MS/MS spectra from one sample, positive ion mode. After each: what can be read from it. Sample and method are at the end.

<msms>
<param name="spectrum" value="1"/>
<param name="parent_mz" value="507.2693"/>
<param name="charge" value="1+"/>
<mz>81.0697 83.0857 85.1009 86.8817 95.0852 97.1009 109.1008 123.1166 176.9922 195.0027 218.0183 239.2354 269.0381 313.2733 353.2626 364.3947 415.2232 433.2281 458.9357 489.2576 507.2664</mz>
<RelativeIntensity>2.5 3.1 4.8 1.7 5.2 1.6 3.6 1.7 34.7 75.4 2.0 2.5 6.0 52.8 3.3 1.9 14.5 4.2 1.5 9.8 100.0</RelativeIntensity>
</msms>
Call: Lipid LPG 16:0 (C22H45O9P, [M+Na]+); chains and positions are not fixed. Estimated probability 0.93. It comes off at 10.5 min.
Peak assignments: 83.0857 C6H11+; 85.1009 C6H13+; 95.0852 C7H11+; 109.1008 C8H13+; 176.9922 C3H7NaO5P+; 195.0027 C3H9NaO6P+; 313.2733 C19H37O3+ loss of C3H8NaO6P; 415.2232 C21H36O6P+ loss of CH9NaO3; 489.2576 C22H43NaO8P+ loss of H2O; 507.2664 C22H45NaO9P+ (precursor)

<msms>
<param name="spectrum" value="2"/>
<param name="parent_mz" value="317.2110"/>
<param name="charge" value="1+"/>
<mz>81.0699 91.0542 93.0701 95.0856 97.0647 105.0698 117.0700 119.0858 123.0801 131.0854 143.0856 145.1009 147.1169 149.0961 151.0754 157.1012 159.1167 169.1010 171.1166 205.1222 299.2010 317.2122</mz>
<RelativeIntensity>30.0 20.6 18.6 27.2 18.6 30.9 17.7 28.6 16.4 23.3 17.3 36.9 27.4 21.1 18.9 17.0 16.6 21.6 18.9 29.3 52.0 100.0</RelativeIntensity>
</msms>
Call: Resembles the [M+H-H2O]+ spectrum of FA 20:4;O (m/z 303.2319); the precursor differs by +O -H2. Ion formula C20H29O3+. The formula is firmer than the structure. It comes off at 10.8 min.
Peak assignments: 81.0699 C6H9+; 91.0542 C7H7+; 93.0701 C7H9+; 95.0856 C7H11+; 105.0698 C8H9+; 117.0700 C9H9+; 119.0858 C9H11+ loss of C11H18O3; 123.0801 C8H11O+ loss of C12H18O2; 131.0854 C10H11+ loss of C10H18O3; 143.0856 C11H11+ loss of C9H18O3; 145.1009 C11H13+ loss of C9H16O3; 147.1169 C11H15+ loss of C9H14O3; 149.0961 C10H13O+ loss of C10H16O2; 157.1012 C12H13+ loss of C8H16O3; 159.1167 C12H15+ loss of C8H14O3; 169.1010 C13H13+ loss of C7H16O3; 171.1166 C13H15+ loss of C7H14O3; 205.1222 C13H17O2+ loss of C7H12O; 299.2010 C20H27O2+ loss of H2O; 317.2122 C20H29O3+ (precursor)

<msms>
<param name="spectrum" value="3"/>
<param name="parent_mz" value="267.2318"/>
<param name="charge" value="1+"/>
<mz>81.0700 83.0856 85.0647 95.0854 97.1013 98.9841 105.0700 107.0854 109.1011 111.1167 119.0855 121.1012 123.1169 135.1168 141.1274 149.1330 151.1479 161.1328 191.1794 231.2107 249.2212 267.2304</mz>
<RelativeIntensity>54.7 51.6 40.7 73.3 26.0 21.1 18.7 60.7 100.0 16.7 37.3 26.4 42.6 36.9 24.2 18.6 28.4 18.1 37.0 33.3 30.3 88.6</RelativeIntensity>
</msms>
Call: Composition C17H31O2+; not identified further. Estimated probability 0.99. It comes off at 10.5 min.
Peak assignments: 81.0700 C6H9+ loss of C11H22O2; 83.0856 C6H11+ loss of C11H20O2; 85.0647 C5H9O+ loss of C12H22O; 95.0854 C7H11+ loss of C10H20O2; 97.1013 C7H13+ loss of C10H18O2; 105.0700 C8H9+ loss of C9H22O2; 107.0854 C8H11+ loss of C9H20O2; 109.1011 C8H13+ loss of C9H18O2; 111.1167 C8H15+ loss of C9H16O2; 119.0855 C9H11+ loss of C8H20O2; 121.1012 C9H13+ loss of C8H18O2; 123.1169 C9H15+ loss of C8H16O2; 135.1168 C10H15+ loss of C7H16O2; 141.1274 C9H17O+ loss of C8H14O; 149.1330 C11H17+ loss of C6H14O2; 151.1479 C11H19+ loss of C6H12O2; 191.1794 C14H23+ loss of C3H8O2; 231.2107 C17H27+ loss of 2 H2O; 249.2212 C17H29O+ loss of H2O; 267.2304 C17H31O2+ (precursor)

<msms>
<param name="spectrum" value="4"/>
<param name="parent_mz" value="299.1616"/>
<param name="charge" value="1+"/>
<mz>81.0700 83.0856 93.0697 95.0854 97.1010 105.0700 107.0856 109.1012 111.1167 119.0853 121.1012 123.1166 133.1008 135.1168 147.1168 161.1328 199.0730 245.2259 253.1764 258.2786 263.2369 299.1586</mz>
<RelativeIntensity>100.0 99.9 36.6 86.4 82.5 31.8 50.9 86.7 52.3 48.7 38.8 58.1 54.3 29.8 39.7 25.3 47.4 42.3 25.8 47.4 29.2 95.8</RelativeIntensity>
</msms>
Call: Composition C17H24NaO3+; not identified further. This ion alone may not settle the call. Estimated probability 0.98. It comes off at 10.5 min.
Peak assignments: 81.0700 C6H9+; 83.0856 C6H11+; 93.0697 C7H9+; 95.0854 C7H11+; 97.1010 C7H13+; 105.0700 C8H9+ loss of C9H15NaO3; 107.0856 C8H11+ loss of C9H13NaO3; 109.1012 C8H13+ loss of C9H11NaO3; 111.1167 C8H15+ loss of C9H9NaO3; 119.0853 C9H11+ loss of C8H13NaO3; 121.1012 C9H13+ loss of C8H11NaO3; 123.1166 C9H15+ loss of C8H9NaO3; 133.1008 C10H13+ loss of C7H11NaO3; 135.1168 C10H15+ loss of C7H9NaO3; 147.1168 C11H15+ loss of C6H9NaO3; 161.1328 C12H17+ loss of C5H7NaO3; 199.0730 C11H12NaO2+ loss of C6H12O; 299.1586 C17H24NaO3+ (precursor)

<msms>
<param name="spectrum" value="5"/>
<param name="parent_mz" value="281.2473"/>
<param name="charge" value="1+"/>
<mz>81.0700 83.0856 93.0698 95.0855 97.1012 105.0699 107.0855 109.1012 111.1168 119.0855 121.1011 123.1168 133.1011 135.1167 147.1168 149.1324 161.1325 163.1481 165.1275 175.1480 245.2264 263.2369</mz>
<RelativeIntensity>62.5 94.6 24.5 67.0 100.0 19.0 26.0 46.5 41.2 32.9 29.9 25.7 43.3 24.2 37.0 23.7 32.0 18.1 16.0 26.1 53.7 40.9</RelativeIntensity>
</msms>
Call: Composition C18H33O2+; not identified further. Likely class: Fatty Acyls. Estimated probability 1.00. It comes off at 10.4 min.
Peak assignments: 81.0700 C6H9+; 83.0856 C6H11+ loss of C12H22O2; 93.0698 C7H9+ loss of C11H24O2; 95.0855 C7H11+ loss of C11H22O2; 97.1012 C7H13+ loss of C11H20O2; 105.0699 C8H9+ loss of C10H24O2; 107.0855 C8H11+ loss of C10H22O2; 109.1012 C8H13+ loss of C10H20O2; 111.1168 C8H15+ loss of C10H18O2; 119.0855 C9H11+ loss of C9H22O2; 121.1011 C9H13+ loss of C9H20O2; 123.1168 C9H15+ loss of C9H18O2; 133.1011 C10H13+ loss of C8H20O2; 135.1167 C10H15+ loss of C8H18O2; 147.1168 C11H15+ loss of C7H18O2; 149.1324 C11H17+ loss of C7H16O2; 163.1481 C12H19+ loss of C6H14O2; 165.1275 C11H17O+ loss of C7H16O; 245.2264 C18H29+ loss of 2 H2O; 263.2369 C18H31O+ loss of H2O

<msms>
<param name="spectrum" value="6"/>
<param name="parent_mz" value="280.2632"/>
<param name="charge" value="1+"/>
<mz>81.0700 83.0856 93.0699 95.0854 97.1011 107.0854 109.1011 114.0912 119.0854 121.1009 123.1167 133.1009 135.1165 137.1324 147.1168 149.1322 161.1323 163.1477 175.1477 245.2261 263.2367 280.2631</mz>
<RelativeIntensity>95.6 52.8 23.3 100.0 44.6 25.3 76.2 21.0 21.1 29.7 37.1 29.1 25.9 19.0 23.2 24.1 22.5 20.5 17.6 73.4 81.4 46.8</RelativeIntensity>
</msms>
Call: Composition C18H34NO+; not identified further. Likely class: Fatty Acyls. Estimated probability 0.99. It comes off at 10.9 min.
Peak assignments: 81.0700 C6H9+ loss of C12H25NO; 83.0856 C6H11+ loss of C12H23NO; 93.0699 C7H9+ loss of C11H25NO; 95.0854 C7H11+ loss of C11H23NO; 97.1011 C7H13+ loss of C11H21NO; 107.0854 C8H11+ loss of C10H23NO; 109.1011 C8H13+ loss of C10H21NO; 114.0912 C6H12NO+ loss of C12H22; 119.0854 C9H11+ loss of C9H23NO; 121.1009 C9H13+ loss of C9H21NO; 123.1167 C9H15+ loss of C9H19NO; 133.1009 C10H13+ loss of C8H21NO; 135.1165 C10H15+ loss of C8H19NO; 137.1324 C10H17+ loss of C8H17NO; 147.1168 C11H15+ loss of C7H19NO; 149.1322 C11H17+ loss of C7H17NO; 163.1477 C12H19+ loss of C6H15NO; 245.2261 C18H29+ loss of H2O + NH3; 263.2367 C18H31O+ loss of NH3; 280.2631 C18H34NO+ (precursor)

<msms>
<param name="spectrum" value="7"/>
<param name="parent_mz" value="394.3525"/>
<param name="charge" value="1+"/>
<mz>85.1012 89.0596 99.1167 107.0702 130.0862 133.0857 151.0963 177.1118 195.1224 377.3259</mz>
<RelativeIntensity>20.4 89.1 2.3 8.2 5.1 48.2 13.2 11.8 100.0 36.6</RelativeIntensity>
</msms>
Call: Ion C21H48NO5+, likely [M+NH4]+ of C21H44O5; structure open. Likely class: Organooxygen compounds. Estimated probability 0.96. It comes off at 11.0 min.
Chance of each structure for C21H44O5 [M+NH4]+: 2-[2-[2-(2-tridecoxyethoxy)ethoxy]ethoxy]ethanol, CCCCCCCCCCCCCOCCOCCOCCOCCO (0.13); 2-[2-[2-(2-tridecan-7-yloxyethoxy)ethoxy]ethoxy]ethanol, CCCCCCC(CCCCCC)OCCOCCOCCOCCO (0.06); CCCCCCCCCCCC(C)OCCOCCOCCOCCO (in silico) (0.04); other (0.77)
Peak assignments: 85.1012 C6H13+; 107.0702 C4H11O3+; 151.0963 C6H15O4+; 195.1224 C8H19O5+ loss of C13H29N; 377.3259 C21H45O5+ loss of NH3

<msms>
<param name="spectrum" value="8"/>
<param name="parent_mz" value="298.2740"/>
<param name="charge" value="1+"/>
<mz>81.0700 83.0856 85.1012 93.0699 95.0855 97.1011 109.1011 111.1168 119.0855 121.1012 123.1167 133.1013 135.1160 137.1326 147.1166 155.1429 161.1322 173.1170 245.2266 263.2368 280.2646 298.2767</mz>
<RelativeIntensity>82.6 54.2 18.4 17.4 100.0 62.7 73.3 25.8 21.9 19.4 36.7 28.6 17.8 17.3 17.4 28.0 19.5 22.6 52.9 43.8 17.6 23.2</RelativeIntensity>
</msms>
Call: Composition C18H36NO2+; not identified further. Likely class: Fatty Acyls. Estimated probability 1.00. It comes off at 10.5 min.
Peak assignments: 81.0700 C6H9+; 83.0856 C6H11+; 85.1012 C6H13+; 93.0699 C7H9+; 95.0855 C7H11+; 97.1011 C7H13+; 109.1011 C8H13+ loss of C10H23NO2; 111.1168 C8H15+ loss of C10H21NO2; 119.0855 C9H11+ loss of C9H25NO2; 121.1012 C9H13+ loss of C9H23NO2; 123.1167 C9H15+ loss of C9H21NO2; 133.1013 C10H13+ loss of C8H23NO2; 135.1160 C10H15+ loss of C8H21NO2; 137.1326 C10H17+ loss of C8H19NO2; 147.1166 C11H15+ loss of C7H21NO2; 155.1429 C10H19O+ loss of C8H17NO; 161.1322 C12H17+ loss of C6H19NO2; 245.2266 C18H29+ loss of 2 H2O + NH3; 263.2368 C18H31O+ loss of H2O + NH3; 298.2767 C18H36NO2+ (precursor)

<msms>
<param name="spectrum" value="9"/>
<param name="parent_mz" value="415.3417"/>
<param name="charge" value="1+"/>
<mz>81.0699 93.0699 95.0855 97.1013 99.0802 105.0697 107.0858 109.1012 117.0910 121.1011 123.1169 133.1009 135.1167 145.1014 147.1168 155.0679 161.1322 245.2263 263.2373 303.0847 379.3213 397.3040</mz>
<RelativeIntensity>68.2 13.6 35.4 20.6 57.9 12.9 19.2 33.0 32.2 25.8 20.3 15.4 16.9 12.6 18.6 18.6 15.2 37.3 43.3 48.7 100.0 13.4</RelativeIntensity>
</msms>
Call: Ion C24H47O5+, likely [M+H]+ of C24H46O5; structure open. Likely class: Fatty Acyls. Estimated probability 0.97. It comes off at 10.6 min.
Chance of each structure for C24H46O5 [M+H]+: 2,2-bis(hydroxymethyl)butyl (Z)-12-hydroxyoctadec-9-enoate, CCCCCCC(O)CC=CCCCCCCCC(=O)OCC(CC)(CO)CO (0.39); other (0.61)
Peak assignments: 81.0699 C6H9+; 93.0699 C7H9+; 95.0855 C7H11+; 97.1013 C7H13+; 99.0802 C6H11O+; 105.0697 C8H9+; 107.0858 C8H11+; 109.1012 C8H13+; 117.0910 C6H13O2+; 121.1011 C9H13+; 123.1169 C9H15+; 133.1009 C10H13+; 135.1167 C10H15+; 145.1014 C11H13+; 147.1168 C11H15+; 161.1322 C12H17+; 379.3213 C24H43O3+ loss of 2 H2O

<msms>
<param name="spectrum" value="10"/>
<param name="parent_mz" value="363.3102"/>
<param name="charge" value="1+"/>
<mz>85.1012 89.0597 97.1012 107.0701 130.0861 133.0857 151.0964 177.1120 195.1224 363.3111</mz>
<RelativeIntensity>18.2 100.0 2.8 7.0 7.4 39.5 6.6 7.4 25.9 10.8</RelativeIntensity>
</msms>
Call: Composition C20H43O5+; not identified further. Likely class: Organooxygen compounds. Estimated probability 1.00. It comes off at 10.9 min.
Peak assignments: 85.1012 C6H13+; 107.0701 C4H11O3+; 151.0964 C6H15O4+; 195.1224 C8H19O5+ loss of C12H24; 363.3111 C20H43O5+ (precursor)

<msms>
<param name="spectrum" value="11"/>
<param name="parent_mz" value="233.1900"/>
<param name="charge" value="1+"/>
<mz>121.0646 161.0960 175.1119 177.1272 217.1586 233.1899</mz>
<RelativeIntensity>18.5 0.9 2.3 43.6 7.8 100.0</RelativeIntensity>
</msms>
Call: Composition C16H25O+; not identified further. Estimated probability 1.00. It comes off at 10.8 min.
Peak assignments: 121.0646 C8H9O+ loss of C8H16; 175.1119 C12H15O+ loss of C4H10; 177.1272 C12H17O+ loss of C4H8; 217.1586 C15H21O+ loss of CH4; 233.1899 C16H25O+ (precursor)

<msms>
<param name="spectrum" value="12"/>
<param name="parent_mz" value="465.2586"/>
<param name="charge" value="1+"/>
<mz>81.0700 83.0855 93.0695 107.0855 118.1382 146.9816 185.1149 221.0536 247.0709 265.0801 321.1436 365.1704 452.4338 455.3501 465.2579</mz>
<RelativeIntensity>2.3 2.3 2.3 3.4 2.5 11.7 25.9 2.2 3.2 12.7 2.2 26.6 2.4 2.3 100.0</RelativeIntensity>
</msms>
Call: Ion C20H43NaO8P+, likely [M+Na]+ of C20H43O8P; structure open. Likely class: Organic phosphoric acids and derivatives. Estimated probability 0.95. It comes off at 10.4 min.
Chance of each structure for C20H43O8P [M+Na]+: CCCCOCCOCCOP(=O)(OCCOCCCC)OCCOCCCC (in silico) (0.17); CCCCCCCCCCCCOCCOCCOCCOCCOP(=O)(O)O (0.03); other (0.80)
Peak assignments: 81.0700 C6H9+; 83.0855 C6H11+; 93.0695 C7H9+; 107.0855 C8H11+; 146.9816 C2H5NaO4P+; 185.1149 C8H18NaO3+; 247.0709 C8H17NaO5P+; 265.0801 C8H19NaO6P+; 321.1436 C12H27NaO6P+ loss of C8H16O2; 365.1704 C14H31NaO7P+ loss of C6H12O; 465.2579 C20H43NaO8P+ (precursor)

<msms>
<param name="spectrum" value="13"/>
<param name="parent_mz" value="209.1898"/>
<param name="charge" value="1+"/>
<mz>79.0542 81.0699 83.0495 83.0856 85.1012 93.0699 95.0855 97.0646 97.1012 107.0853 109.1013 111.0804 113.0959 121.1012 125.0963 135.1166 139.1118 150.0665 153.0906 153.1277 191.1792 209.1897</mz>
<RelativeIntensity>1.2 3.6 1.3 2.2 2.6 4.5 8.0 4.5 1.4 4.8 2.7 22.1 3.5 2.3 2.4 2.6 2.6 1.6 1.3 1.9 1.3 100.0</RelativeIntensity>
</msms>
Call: Composition C14H25O+; not identified further. Estimated probability 1.00. It comes off at 10.7 min.
Peak assignments: 79.0542 C6H7+ loss of C8H18O; 81.0699 C6H9+ loss of C8H16O; 83.0495 C5H7O+ loss of C9H18; 83.0856 C6H11+ loss of C8H14O; 85.1012 C6H13+ loss of C8H12O; 93.0699 C7H9+ loss of C7H16O; 95.0855 C7H11+ loss of C7H14O; 97.0646 C6H9O+ loss of C8H16; 97.1012 C7H13+ loss of C7H12O; 107.0853 C8H11+ loss of C6H14O; 109.1013 C8H13+ loss of C6H12O; 111.0804 C7H11O+ loss of C7H14; 113.0959 C7H13O+ loss of C7H12; 121.1012 C9H13+ loss of C5H12O; 125.0963 C8H13O+ loss of C6H12; 135.1166 C10H15+ loss of C4H10O; 139.1118 C9H15O+ loss of C5H10; 153.1277 C10H17O+ loss of C4H8; 191.1792 C14H23+ loss of H2O; 209.1897 C14H25O+ (precursor)

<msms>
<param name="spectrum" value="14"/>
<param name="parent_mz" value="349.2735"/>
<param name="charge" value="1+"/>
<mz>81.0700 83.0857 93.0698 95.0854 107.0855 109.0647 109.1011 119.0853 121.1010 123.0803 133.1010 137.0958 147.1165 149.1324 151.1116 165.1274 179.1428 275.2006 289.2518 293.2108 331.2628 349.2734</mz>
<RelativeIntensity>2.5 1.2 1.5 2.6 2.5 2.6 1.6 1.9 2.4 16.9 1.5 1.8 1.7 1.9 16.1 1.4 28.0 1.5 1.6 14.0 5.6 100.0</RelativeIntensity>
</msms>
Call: Ion C22H37O3+, likely [M+H]+ of C22H36O3; structure open. Estimated probability 0.78. It comes off at 10.7 min.
Chance of each structure for C22H36O3 [M+H]+: CCCC=Cc1oc(CCCCCCCCCCC(=O)O)c(C)c1C (0.22); CCCc1oc(C=CCCCCCCCCCCC(=O)O)c(C)c1C (in silico) (0.08); 13-(5-pentylfuran-2-yl)tridec-8-enoic acid, CCCCCc1ccc(CCCCC=CCCCCCCC(=O)O)o1 (0.06); 20-(oxiren-2-yl)icosa-17,19-dienoic acid, O=C(O)CCCCCCCCCCCCCCCC=CC=CC1=CO1 (0.03); other (0.61)
Peak assignments: 81.0700 C6H9+; 83.0857 C6H11+; 93.0698 C7H9+; 95.0854 C7H11+; 107.0855 C8H11+; 109.0647 C7H9O+; 109.1011 C8H13+; 119.0853 C9H11+; 121.1010 C9H13+; 123.0803 C8H11O+; 133.1010 C10H13+; 137.0958 C9H13O+; 147.1165 C11H15+; 149.1324 C11H17+; 151.1116 C10H15O+ loss of C12H22O2; 165.1274 C11H17O+ loss of C11H20O2; 179.1428 C12H19O+ loss of C10H18O2; 275.2006 C18H27O2+ loss of C4H10O; 289.2518 C20H33O+ loss of C2H4O2; 293.2108 C18H29O3+ loss of C4H8; 331.2628 C22H35O2+ loss of H2O; 349.2734 C22H37O3+ (precursor)

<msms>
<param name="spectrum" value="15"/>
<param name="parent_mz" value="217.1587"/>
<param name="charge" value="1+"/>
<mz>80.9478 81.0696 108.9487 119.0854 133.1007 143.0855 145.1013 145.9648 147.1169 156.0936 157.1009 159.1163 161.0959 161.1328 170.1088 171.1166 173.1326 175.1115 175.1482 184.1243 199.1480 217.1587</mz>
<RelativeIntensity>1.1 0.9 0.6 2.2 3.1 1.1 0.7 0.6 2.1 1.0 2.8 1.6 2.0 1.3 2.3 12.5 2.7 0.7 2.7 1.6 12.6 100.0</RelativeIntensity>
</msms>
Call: Composition C15H21O+; not identified further. Estimated probability 1.00. It comes off at 10.7 min.
Peak assignments: 81.0696 C6H9+ loss of C9H12O; 119.0854 C9H11+ loss of C6H10O; 133.1007 C10H13+ loss of C5H8O; 143.0855 C11H11+ loss of C4H10O; 145.1013 C11H13+ loss of C4H8O; 147.1169 C11H15+ loss of C4H6O; 157.1009 C12H13+ loss of C3H8O; 159.1163 C12H15+ loss of C3H6O; 161.0959 C11H13O+ loss of C4H8; 161.1328 C12H17+ loss of C3H4O; 170.1088 C13H14+•; 171.1166 C13H15+ loss of C2H6O; 173.1326 C13H17+ loss of C2H4O; 175.1115 C12H15O+ loss of C3H6; 175.1482 C13H19+ loss of C2H2O; 184.1243 C14H16+•; 199.1480 C15H19+ loss of H2O; 217.1587 C15H21O+ (precursor)

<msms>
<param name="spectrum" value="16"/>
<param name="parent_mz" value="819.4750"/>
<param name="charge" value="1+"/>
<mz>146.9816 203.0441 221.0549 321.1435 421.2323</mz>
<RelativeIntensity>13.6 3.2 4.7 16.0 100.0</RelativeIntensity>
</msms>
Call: Composition C36H78NaO14P2+; not identified further. Likely class: Organic phosphoric acids and derivatives. Estimated probability 0.99. It comes off at 10.4 min.
Peak assignments: 221.0549 C6H15NaO5P+; 321.1435 C12H27NaO6P+; 421.2323 C18H39NaO7P+

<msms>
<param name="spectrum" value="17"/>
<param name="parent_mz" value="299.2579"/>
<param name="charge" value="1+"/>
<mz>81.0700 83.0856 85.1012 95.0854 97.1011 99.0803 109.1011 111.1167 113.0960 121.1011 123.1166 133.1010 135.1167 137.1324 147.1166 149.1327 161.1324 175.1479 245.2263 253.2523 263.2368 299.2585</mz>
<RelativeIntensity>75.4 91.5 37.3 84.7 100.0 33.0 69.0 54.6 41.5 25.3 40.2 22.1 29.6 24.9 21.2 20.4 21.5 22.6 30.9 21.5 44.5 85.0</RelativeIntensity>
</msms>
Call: Composition C18H35O3+; not identified further. Estimated probability 1.00. It comes off at 10.7 min.
Peak assignments: 81.0700 C6H9+; 83.0856 C6H11+; 85.1012 C6H13+; 95.0854 C7H11+; 97.1011 C7H13+; 99.0803 C6H11O+; 109.1011 C8H13+ loss of C10H22O3; 111.1167 C8H15+ loss of C10H20O3; 113.0960 C7H13O+ loss of C11H22O2; 121.1011 C9H13+ loss of C9H22O3; 123.1166 C9H15+ loss of C9H20O3; 133.1010 C10H13+ loss of C8H22O3; 135.1167 C10H15+ loss of C8H20O3; 137.1324 C10H17+ loss of C8H18O3; 147.1166 C11H15+ loss of C7H20O3; 149.1327 C11H17+ loss of C7H18O3; 161.1324 C12H17+ loss of C6H18O3; 245.2263 C18H29+ loss of 3 H2O; 253.2523 C17H33O+ loss of CH2O2; 263.2368 C18H31O+ loss of 2 H2O; 299.2585 C18H35O3+ (precursor)

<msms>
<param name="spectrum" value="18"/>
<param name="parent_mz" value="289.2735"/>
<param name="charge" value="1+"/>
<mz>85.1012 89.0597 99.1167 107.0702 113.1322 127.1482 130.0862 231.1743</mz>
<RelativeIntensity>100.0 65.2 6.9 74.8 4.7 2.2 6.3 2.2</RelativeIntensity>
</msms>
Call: Ion C17H37O3+, likely [M+H]+ of C17H36O3; structure open. Estimated probability 0.98. It comes off at 10.9 min.
Chance of each structure for C17H36O3 [M+H]+: 2-(2-tridecoxyethoxy)ethanol, CCCCCCCCCCCCCOCCOCCO (0.10); other (0.90)
Peak assignments: 85.1012 C6H13+; 99.1167 C7H15+ loss of C10H22O3; 107.0702 C4H11O3+ loss of C13H26; 113.1322 C8H17+ loss of C9H20O3

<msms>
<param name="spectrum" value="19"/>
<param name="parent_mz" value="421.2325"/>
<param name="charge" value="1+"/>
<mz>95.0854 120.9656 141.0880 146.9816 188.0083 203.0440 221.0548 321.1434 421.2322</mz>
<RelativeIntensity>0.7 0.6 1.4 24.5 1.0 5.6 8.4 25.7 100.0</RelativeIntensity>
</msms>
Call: Ion C18H39NaO7P+, likely [M+Na]+ of C18H39O7P; structure open. Likely class: Organic phosphoric acids and derivatives. Estimated probability 1.00. It comes off at 10.5 min.
Chance of each structure for C18H39O7P [M+Na]+: Tri(butoxyethyl)phosphate, CCCCOCCOP(=O)(OCCOCCCC)OCCOCCCC (0.17); other (0.83)
Peak assignments: 141.0880 C6H14NaO2+; 146.9816 C2H5NaO4P+; 203.0440 C6H13NaO4P+; 221.0548 C6H15NaO5P+; 321.1434 C12H27NaO6P+ loss of C6H12O; 421.2322 C18H39NaO7P+ (precursor)

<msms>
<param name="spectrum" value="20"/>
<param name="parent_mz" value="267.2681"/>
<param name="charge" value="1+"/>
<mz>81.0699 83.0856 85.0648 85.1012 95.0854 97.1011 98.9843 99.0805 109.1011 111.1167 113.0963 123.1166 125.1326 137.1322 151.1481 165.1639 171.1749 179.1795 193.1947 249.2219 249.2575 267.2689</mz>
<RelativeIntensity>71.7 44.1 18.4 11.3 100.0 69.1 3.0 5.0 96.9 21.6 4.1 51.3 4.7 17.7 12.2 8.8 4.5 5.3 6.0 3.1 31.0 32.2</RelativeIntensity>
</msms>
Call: Composition C18H35O+; not identified further. Estimated probability 1.00. It comes off at 10.8 min.
Peak assignments: 81.0699 C6H9+ loss of C12H26O; 83.0856 C6H11+ loss of C12H24O; 85.0648 C5H9O+ loss of C13H26; 85.1012 C6H13+ loss of C12H22O; 95.0854 C7H11+ loss of C11H24O; 97.1011 C7H13+ loss of C11H22O; 99.0805 C6H11O+ loss of C12H24; 109.1011 C8H13+ loss of C10H22O; 111.1167 C8H15+ loss of C10H20O; 113.0963 C7H13O+ loss of C11H22; 123.1166 C9H15+ loss of C9H20O; 125.1326 C9H17+ loss of C9H18O; 137.1322 C10H17+ loss of C8H18O; 151.1481 C11H19+ loss of C7H16O; 165.1639 C12H21+ loss of C6H14O; 171.1749 C11H23O+ loss of C7H12; 179.1795 C13H23+ loss of C5H12O; 193.1947 C14H25+ loss of C4H10O; 249.2575 C18H33+ loss of H2O; 267.2689 C18H35O+ (precursor)

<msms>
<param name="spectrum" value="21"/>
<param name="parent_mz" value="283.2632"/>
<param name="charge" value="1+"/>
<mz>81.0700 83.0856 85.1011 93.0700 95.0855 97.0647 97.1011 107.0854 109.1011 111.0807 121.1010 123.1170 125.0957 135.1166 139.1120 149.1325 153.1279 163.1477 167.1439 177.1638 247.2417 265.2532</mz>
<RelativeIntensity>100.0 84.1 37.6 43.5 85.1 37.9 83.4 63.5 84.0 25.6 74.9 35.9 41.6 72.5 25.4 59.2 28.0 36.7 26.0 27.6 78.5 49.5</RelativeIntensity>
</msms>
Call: Level 3: C18H34O2 | [M+H]+ | FA 18:1 or isomer. Belongs to fatty acid. It comes off at 10.6 min.
Peak assignments: 81.0700 C6H9+; 83.0856 C6H11+; 85.1011 C6H13+ loss of C12H22O2; 93.0700 C7H9+ loss of C11H26O2; 95.0855 C7H11+ loss of C11H24O2; 97.0647 C6H9O+ loss of C12H26O; 97.1011 C7H13+ loss of C11H22O2; 107.0854 C8H11+ loss of C10H24O2; 109.1011 C8H13+ loss of C10H22O2; 111.0807 C7H11O+ loss of C11H24O; 121.1010 C9H13+ loss of C9H22O2; 123.1170 C9H15+ loss of C9H20O2; 125.0957 C8H13O+ loss of C10H22O; 135.1166 C10H15+ loss of C8H20O2; 139.1120 C9H15O+ loss of C9H20O; 149.1325 C11H17+ loss of C7H18O2; 167.1439 C11H19O+ loss of C7H16O; 247.2417 C18H31+ loss of 2 H2O; 265.2532 C18H33O+ loss of H2O

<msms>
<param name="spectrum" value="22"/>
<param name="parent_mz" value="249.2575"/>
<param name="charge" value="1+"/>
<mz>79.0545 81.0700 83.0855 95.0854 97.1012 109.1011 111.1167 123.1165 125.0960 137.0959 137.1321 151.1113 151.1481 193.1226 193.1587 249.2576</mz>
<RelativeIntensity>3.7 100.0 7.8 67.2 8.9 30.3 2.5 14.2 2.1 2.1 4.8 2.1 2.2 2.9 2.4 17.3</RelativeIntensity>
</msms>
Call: Composition C18H33+; not identified further. Estimated probability 1.00. It comes off at 11.0 min.
Peak assignments: 81.0700 C6H9+ loss of C12H24; 83.0855 C6H11+ loss of C12H22; 95.0854 C7H11+ loss of C11H22; 97.1012 C7H13+ loss of C11H20; 109.1011 C8H13+ loss of C10H20; 123.1165 C9H15+ loss of C9H18; 137.1321 C10H17+ loss of C8H16; 249.2576 C18H33+ (precursor)

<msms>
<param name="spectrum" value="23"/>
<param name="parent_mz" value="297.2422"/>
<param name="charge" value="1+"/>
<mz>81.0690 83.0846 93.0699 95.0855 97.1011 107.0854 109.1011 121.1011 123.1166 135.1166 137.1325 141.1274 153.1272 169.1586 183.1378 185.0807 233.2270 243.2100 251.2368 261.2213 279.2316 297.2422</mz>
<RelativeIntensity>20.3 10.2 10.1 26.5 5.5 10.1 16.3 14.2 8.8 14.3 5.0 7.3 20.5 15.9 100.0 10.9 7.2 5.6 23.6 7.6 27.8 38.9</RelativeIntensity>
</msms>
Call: Ion C18H33O3+, likely [M+H]+ of C18H32O3; structure open. Estimated probability 0.82. It comes off at 10.6 min.
Peak assignments: 81.0690 C6H9+; 83.0846 C6H11+; 93.0699 C7H9+; 95.0855 C7H11+; 97.1011 C7H13+; 107.0854 C8H11+ loss of C10H22O3; 109.1011 C8H13+ loss of C10H20O3; 121.1011 C9H13+ loss of C9H20O3; 123.1166 C9H15+ loss of C9H18O3; 135.1166 C10H15+ loss of C8H18O3; 137.1325 C10H17+ loss of C8H16O3; 141.1274 C9H17O+ loss of C9H16O2; 153.1272 C10H17O+ loss of C8H16O2; 169.1586 C11H21O+ loss of C7H12O2; 183.1378 C11H19O2+ loss of C7H14O; 233.2270 C17H29+ loss of CH2O2 + H2O; 243.2100 C18H27+ loss of 3 H2O; 251.2368 C17H31O+ loss of CH2O2; 261.2213 C18H29O+ loss of 2 H2O; 279.2316 C18H31O2+ loss of H2O; 297.2422 C18H33O3+ (precursor)

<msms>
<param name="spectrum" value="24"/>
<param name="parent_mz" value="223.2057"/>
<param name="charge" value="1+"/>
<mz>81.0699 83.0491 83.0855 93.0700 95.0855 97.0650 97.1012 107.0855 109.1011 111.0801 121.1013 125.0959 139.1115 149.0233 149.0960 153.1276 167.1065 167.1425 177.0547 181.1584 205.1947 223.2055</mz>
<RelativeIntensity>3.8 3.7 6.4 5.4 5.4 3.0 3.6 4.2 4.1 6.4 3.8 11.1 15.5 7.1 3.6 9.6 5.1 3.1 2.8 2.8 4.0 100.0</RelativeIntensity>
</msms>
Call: Ion C15H27O+, likely [M+H]+ of C15H26O; structure open. Estimated probability 0.96. It comes off at 10.8 min.
Peak assignments: 81.0699 C6H9+ loss of C9H18O; 83.0491 C5H7O+ loss of C10H20; 83.0855 C6H11+ loss of C9H16O; 93.0700 C7H9+ loss of C8H18O; 95.0855 C7H11+ loss of C8H16O; 97.0650 C6H9O+ loss of C9H18; 97.1012 C7H13+ loss of C8H14O; 107.0855 C8H11+ loss of C7H16O; 109.1011 C8H13+ loss of C7H14O; 111.0801 C7H11O+ loss of C8H16; 121.1013 C9H13+ loss of C6H14O; 125.0959 C8H13O+ loss of C7H14; 139.1115 C9H15O+ loss of C6H12; 153.1276 C10H17O+ loss of C5H10; 167.1425 C11H19O+ loss of C4H8; 181.1584 C12H21O+ loss of C3H6; 205.1947 C15H25+ loss of H2O; 223.2055 C15H27O+ (precursor)

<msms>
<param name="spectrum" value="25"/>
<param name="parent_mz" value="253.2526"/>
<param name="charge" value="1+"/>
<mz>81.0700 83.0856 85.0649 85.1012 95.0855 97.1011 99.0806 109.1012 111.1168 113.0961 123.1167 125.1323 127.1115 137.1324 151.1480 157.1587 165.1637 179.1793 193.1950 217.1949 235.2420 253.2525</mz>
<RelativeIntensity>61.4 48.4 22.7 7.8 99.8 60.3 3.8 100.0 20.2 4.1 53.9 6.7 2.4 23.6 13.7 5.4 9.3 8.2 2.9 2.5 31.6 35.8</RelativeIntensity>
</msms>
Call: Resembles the [M+H-H2O]+ spectrum of Ambroxdiol (CC1(C)CCCC2(C)C1CCC(C)(O)C2CCO, m/z 237.2213); the precursor differs by +CH4. Ion formula C17H33O+. The link is tentative. It comes off at 10.6 min.
Peak assignments: 81.0700 C6H9+ loss of C11H24O; 83.0856 C6H11+ loss of C11H22O; 85.0649 C5H9O+ loss of C12H24; 85.1012 C6H13+ loss of C11H20O; 95.0855 C7H11+ loss of C10H22O; 97.1011 C7H13+ loss of C10H20O; 99.0806 C6H11O+ loss of C11H22; 109.1012 C8H13+ loss of C9H20O; 111.1168 C8H15+ loss of C9H18O; 113.0961 C7H13O+ loss of C10H20; 123.1167 C9H15+ loss of C8H18O; 125.1323 C9H17+ loss of C8H16O; 137.1324 C10H17+ loss of C7H16O; 151.1480 C11H19+ loss of C6H14O; 165.1637 C12H21+ loss of C5H12O; 179.1793 C13H23+ loss of C4H10O; 193.1950 C14H25+ loss of C3H8O; 235.2420 C17H31+ loss of H2O; 253.2525 C17H33O+ (precursor)

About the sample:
Source given for the study: environmental samples
MS platform: Q Exactive
Study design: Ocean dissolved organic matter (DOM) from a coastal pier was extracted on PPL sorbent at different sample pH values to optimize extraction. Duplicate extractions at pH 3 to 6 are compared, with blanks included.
Preparation in this study: PPL solid-phase extraction of seawater DOM acidified to different pH; non-targeted LC-MS/MS on Q Exactive.
Treatment: sample pH 4 before extraction
Setting: coastal pier, seawater
Material: seawater dissolved organic matter
Extract: PPL solid-phase extraction at pH 4
Project: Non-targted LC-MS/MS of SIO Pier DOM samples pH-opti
